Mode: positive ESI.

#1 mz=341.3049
1) (55.055,0.047) C4H7+
2) (57.034,0.156) C3H5O+
3) (57.070,0.559) C4H9+
4) (67.055,0.093) C5H7+
5) (69.070,0.121) C5H9+
6) (71.086,0.449) C5H11+
7) (81.070,0.137) C6H9+
8) (83.086,0.150) C6H11+
9) (85.101,0.347) C6H13+
10) (95.085,0.270) C7H11+
11) (97.101,0.130) C7H13+
12) (109.101,0.161) C8H13+
13) (111.117,0.032) C8H15+
14) (123.117,0.074) C9H15+
15) (132.996,0.040)
16) (176.985,0.102)
17) (187.006,0.089)
18) (191.001,0.172)
19) (205.017,0.036)
20) (267.211,0.027)
21) (285.280,0.040) C18H37O2+ (C3H4O lost)
22) (341.305,1.000) C21H41O3+ precursor
Result: The ion is C21H41O3+. Likely class: Glycerolipids. Possibly formed in the source. Retention time: 502 s.

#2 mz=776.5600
1) (67.055,0.318) C5H7+
2) (79.054,0.405) C6H7+
3) (81.070,0.304) C6H9+
4) (91.054,0.333) C7H7+
5) (93.070,0.372) C7H9+
6) (95.085,0.262) C7H11+
7) (105.070,0.108) C8H9+
8) (107.086,0.062) C8H11+
9) (117.070,0.072) C9H9+
10) (119.085,0.207) C9H11+
11) (120.966,0.085)
12) (131.086,0.115) C10H11+
13) (133.102,0.100) C10H13+
14) (135.117,0.065) C10H15+
15) (145.101,0.093) C11H13+
16) (157.101,0.068) C12H13+
17) (171.116,0.056) C13H15+
18) (184.073,0.630) C5H15NO4P+
19) (294.314,0.233)
20) (307.299,0.056) C21H39O+
21) (385.275,1.000) C25H37O3+
22) (392.293,0.413) C20H43NO4P+
Result: The ion is C45H79NO7P+. Likely class: Glycerophospholipids. Retention time: 703 s.

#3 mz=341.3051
1) (57.070,0.579) C4H9+
2) (67.055,0.079) C5H7+
3) (69.070,0.057) C5H9+
4) (71.086,0.377) C5H11+
5) (81.070,0.130) C6H9+
6) (83.086,0.132) C6H11+
7) (85.101,0.240) C6H13+
8) (95.085,0.380) C7H11+
9) (97.101,0.068) C7H13+
10) (123.116,0.055) C9H15+
11) (341.305,1.000) C21H41O3+ precursor
Result: The ion is C21H41O3+. Likely class: Glycerolipids. Retention time: 460 s.

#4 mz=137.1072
1) (55.055,0.020) C4H7+ (C4H6N2 lost)
2) (95.061,0.029) C5H7N2+ (C3H6 lost)
3) (96.081,0.048) C6H10N+ (C2H3N lost)
4) (109.076,0.097) C6H9N2+ (C2H4 lost)
5) (137.107,1.000) C8H13N2+ precursor
Result: The ion is C8H13N2+. Retention time: 700 s.

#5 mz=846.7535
1) (55.055,0.207) C4H7+
2) (57.070,0.407) C4H9+
3) (67.055,0.637) C5H7+
4) (69.070,0.470) C5H9+
5) (71.086,0.268) C5H11+
6) (79.054,0.152) C6H7+
7) (81.070,0.945) C6H9+
8) (83.086,0.500) C6H11+
9) (85.101,0.191) C6H13+
10) (93.070,0.262) C7H9+
11) (95.086,1.000) C7H11+
12) (97.101,0.359) C7H13+
13) (107.085,0.192) C8H11+
14) (109.101,0.459) C8H13+
15) (121.101,0.463) C9H13+
16) (123.117,0.275) C9H15+
17) (135.117,0.254) C10H15+
18) (149.133,0.136) C11H17+
19) (547.474,0.240) C35H63O4+
20) (549.487,0.364) C35H65O4+
21) (573.487,0.255) C37H65O4+
22) (575.503,0.445) C37H67O4+
Result: triacylglycerol; TG 50:3; C53H96O6; [M+NH4]+. Retention time: 677 s.

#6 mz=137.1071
1) (80.042,0.040)
2) (96.081,0.037) C6H10N+ (C2H3N lost)
3) (109.076,0.078) C6H9N2+ (C2H4 lost)
4) (122.887,0.035)
5) (137.107,1.000) C8H13N2+ precursor
Result: The ion is C8H13N2+. Retention time: 668 s.

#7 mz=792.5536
1) (57.070,0.864) C4H9+
2) (67.055,0.730) C5H7+
3) (69.070,0.292) C5H9+
4) (71.086,0.724) C5H11+
5) (79.054,0.549) C6H7+
6) (81.070,0.781) C6H9+
7) (83.086,0.234) C6H11+
8) (85.101,0.490) C6H13+
9) (91.054,0.823) C7H7+
10) (93.070,0.599) C7H9+
11) (95.086,0.884) C7H11+
12) (97.101,0.279) C7H13+
13) (105.070,0.442) C8H9+
14) (107.085,0.254) C8H11+
15) (109.101,0.395) C8H13+
16) (117.070,0.410) C9H9+
17) (119.086,0.385) C9H11+
18) (131.086,0.472) C10H11+
19) (145.101,0.239) C11H13+
20) (341.305,0.227) C21H41O3+
21) (651.535,1.000) C43H71O4+
22) (652.539,0.231)
Result: The ion is C45H79NO8P+. Likely class: Glycerophospholipids. Retention time: 505 s.

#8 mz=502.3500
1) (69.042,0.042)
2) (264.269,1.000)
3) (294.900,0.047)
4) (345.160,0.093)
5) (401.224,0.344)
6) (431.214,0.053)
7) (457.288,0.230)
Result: No annotation. Retention time: 516 s.

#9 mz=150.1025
1) (52.013,0.030)
2) (68.050,0.050) C4H6N+ (C4H6N2 lost)
3) (109.076,0.261) C6H9N2+ (C2H3N lost)
4) (110.084,0.177)
5) (123.092,0.037) C7H11N2+ (HCN lost)
6) (133.076,0.185) C8H9N2+ (NH3 lost)
7) (150.103,1.000) C8H12N3+ precursor
Result: The ion is C8H12N3+. Retention time: 678 s.

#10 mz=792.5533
1) (57.070,0.850) C4H9+
2) (67.055,0.695) C5H7+
3) (69.070,0.271) C5H9+
4) (71.086,0.660) C5H11+
5) (79.054,0.621) C6H7+
6) (81.070,0.799) C6H9+
7) (83.086,0.298) C6H11+
8) (85.101,0.465) C6H13+
9) (91.054,0.837) C7H7+
10) (93.070,0.542) C7H9+
11) (95.086,0.770) C7H11+
12) (97.101,0.295) C7H13+
13) (105.070,0.436) C8H9+
14) (107.086,0.255) C8H11+
15) (109.101,0.438) C8H13+
16) (117.070,0.389) C9H9+
17) (119.086,0.393) C9H11+
18) (131.086,0.427) C10H11+
19) (145.101,0.267) C11H13+
20) (184.073,0.485) C5H15NO4P+
21) (651.535,1.000) C43H71O4+
22) (652.538,0.250)
Result: The ion is C45H79NO8P+. Likely class: Glycerophospholipids. Retention time: 536 s.

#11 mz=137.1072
1) (97.076,0.044) C5H9N2+ (C3H4 lost)
2) (109.076,0.082) C6H9N2+ (C2H4 lost)
3) (129.015,0.035)
4) (137.107,1.000) C8H13N2+ precursor
Result: Likely formula C8H12N2 ([M+H]+, ion C8H13N2+). Retention time: 636 s.
Structure candidates for C8H12N2 [M+H]+, most likely first: 2-ethyl-3,5-dimethylpyrazine, CCc1ncc(C)nc1C: 0.31; other: 0.69

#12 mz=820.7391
1) (55.055,0.281) C4H7+
2) (57.070,0.543) C4H9+
3) (67.055,0.538) C5H7+
4) (69.070,0.620) C5H9+
5) (71.086,0.459) C5H11+
6) (81.070,1.000) C6H9+
7) (83.086,0.494) C6H11+
8) (85.101,0.275) C6H13+
9) (93.070,0.198) C7H9+
10) (95.086,0.974) C7H11+
11) (97.101,0.404) C7H13+
12) (109.101,0.469) C8H13+
13) (111.117,0.145) C8H15+
14) (121.101,0.333) C9H13+
15) (123.117,0.272) C9H15+
16) (135.117,0.266) C10H15+
17) (521.456,0.340) C33H61O4+
18) (523.472,0.214) C33H63O4+
19) (547.472,0.666) C35H63O4+
20) (549.488,0.988) C35H65O4+
21) (550.491,0.215)
22) (575.504,0.377) C37H67O4+
Result: Level 3: TG 48:2 | C51H94O6 | [M+NH4]+. Only the total of carbons and double bonds is known. Retention time: 641 s.

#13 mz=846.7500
1) (55.055,0.240) C4H7+
2) (57.070,0.314) C4H9+
3) (67.055,0.711) C5H7+
4) (69.070,0.527) C5H9+
5) (71.086,0.256) C5H11+
6) (79.054,0.189) C6H7+
7) (81.070,0.988) C6H9+
8) (83.086,0.560) C6H11+
9) (93.070,0.282) C7H9+
10) (95.086,1.000) C7H11+
11) (97.101,0.414) C7H13+
12) (107.086,0.214) C8H11+
13) (109.101,0.501) C8H13+
14) (121.101,0.415) C9H13+
15) (123.117,0.267) C9H15+
16) (135.117,0.272) C10H15+
17) (149.132,0.193) C11H17+
18) (547.472,0.567) C35H63O4+
19) (549.488,0.455) C35H65O4+
20) (573.487,0.296) C37H65O4+
21) (575.504,0.885) C37H67O4+
22) (576.506,0.197)
Result: Level 3: TG 50:3 | C53H96O6 | [M+NH4]+. Retention time: 642 s.

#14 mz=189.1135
1) (107.060,0.149) C6H7N2+ (C4H6N2 lost)
2) (148.087,0.212) C8H10N3+ (C2H3N lost)
3) (149.024,0.209)
4) (149.071,0.043)
5) (172.087,0.166) C10H10N3+ (NH3 lost)
6) (173.083,0.051)
7) (189.114,1.000) C10H13N4+ precursor
Result: The ion is C10H13N4+. Retention time: 540 s.

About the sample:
Source: Mus musculus
Acquired on: Q Exactive
Preparation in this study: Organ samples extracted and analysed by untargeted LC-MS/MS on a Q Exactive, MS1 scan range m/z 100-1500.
This injection: material: brain; sex: female
Data set: ABX 3D Mouse Plates 22-28
